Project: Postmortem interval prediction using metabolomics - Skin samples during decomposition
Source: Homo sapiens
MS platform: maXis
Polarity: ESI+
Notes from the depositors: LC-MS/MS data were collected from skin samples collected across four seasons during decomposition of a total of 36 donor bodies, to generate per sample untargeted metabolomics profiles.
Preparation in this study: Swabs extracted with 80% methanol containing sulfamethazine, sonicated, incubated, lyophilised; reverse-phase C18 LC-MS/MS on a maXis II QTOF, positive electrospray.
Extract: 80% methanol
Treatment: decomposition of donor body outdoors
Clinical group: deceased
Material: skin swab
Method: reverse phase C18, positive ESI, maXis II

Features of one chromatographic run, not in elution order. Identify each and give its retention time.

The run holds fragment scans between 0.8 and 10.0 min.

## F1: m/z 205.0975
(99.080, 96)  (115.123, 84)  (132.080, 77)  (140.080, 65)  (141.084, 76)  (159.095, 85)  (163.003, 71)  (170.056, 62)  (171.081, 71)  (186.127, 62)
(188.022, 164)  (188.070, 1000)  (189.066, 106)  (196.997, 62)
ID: C11H13N2O2+; most likely C11H12N2O2 as [M+H]+. No structure assigned. Confidence 0.91. Retention 66 s.
Assigned peaks: 132.080: C9H10N+ (loss of C2H3NO2); 188.070: C11H10NO2+ (loss of NH3); 189.066: C10H9N2O2+ (loss of CH4)

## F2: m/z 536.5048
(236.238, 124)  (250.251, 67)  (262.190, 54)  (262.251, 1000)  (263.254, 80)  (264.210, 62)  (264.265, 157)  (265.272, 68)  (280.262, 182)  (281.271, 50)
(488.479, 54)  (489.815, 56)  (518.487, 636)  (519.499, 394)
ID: C34H66NO3+; most likely C34H65NO3 as [M+H]+. No structure assigned. Class: Sphingolipids. Confidence 0.95. Retention 562 s.
Assigned peaks: 236.238: C16H30N+; 250.251: C17H32N+; 262.251: C18H32N+; 280.262: C18H34NO+; 488.479: C33H62NO+ (loss of CH4O2)

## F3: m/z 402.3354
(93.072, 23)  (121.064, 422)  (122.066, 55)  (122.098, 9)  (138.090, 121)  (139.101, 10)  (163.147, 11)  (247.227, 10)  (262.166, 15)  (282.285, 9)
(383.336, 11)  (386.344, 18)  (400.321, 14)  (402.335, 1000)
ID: C26H44NO2+; most likely C26H43NO2 as [M+H]+. No structure assigned. Class: Phenols. Confidence 0.89. Retention 449 s.
Assigned peaks: 93.072: C7H9+; 121.064: C8H9O+; 138.090: C8H12NO+; 402.335: precursor

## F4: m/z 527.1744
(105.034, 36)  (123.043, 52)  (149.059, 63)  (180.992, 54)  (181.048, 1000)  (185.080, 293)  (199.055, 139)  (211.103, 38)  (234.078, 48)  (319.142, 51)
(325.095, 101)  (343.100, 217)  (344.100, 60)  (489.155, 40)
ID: C24H31O13+; most likely C24H30O13 as [M+H]+. No structure assigned. Confidence 0.93. Retention 198 s.
Assigned peaks: 123.043: C7H7O2+; 149.059: C9H9O2+; 181.048: C9H9O4+; 185.080: C9H13O4+; 319.142: C14H23O8+; 325.095: C15H17O8+; 343.100: C15H19O9+ (loss of C9H12O4)
Candidates for C24H30O13 [M+H]+, with the chance of each: COc1cc(C(=O)OCC2OC(Oc3cc(OC)c(OC)c(OC)c3)C(O)C(O)C2O)cc(OC)c1O, p=0.27; something else, p=0.73

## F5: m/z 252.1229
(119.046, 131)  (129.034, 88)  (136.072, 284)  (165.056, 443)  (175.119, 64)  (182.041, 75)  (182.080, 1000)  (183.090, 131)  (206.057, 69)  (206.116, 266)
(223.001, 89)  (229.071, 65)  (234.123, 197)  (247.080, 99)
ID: C13H18NO4+; most likely C13H17NO4 as [M+H]+. No structure assigned. Class: Carboxylic acids and derivatives. Confidence 0.94. Retention 154 s.
Assigned peaks: 129.034: C9H5O+ (loss of C4H13NO3); 165.056: C9H9O3+ (loss of C4H9NO); 182.080: C9H12NO3+ (loss of C4H6O); 206.116: C12H16NO2+ (loss of CH2O2)
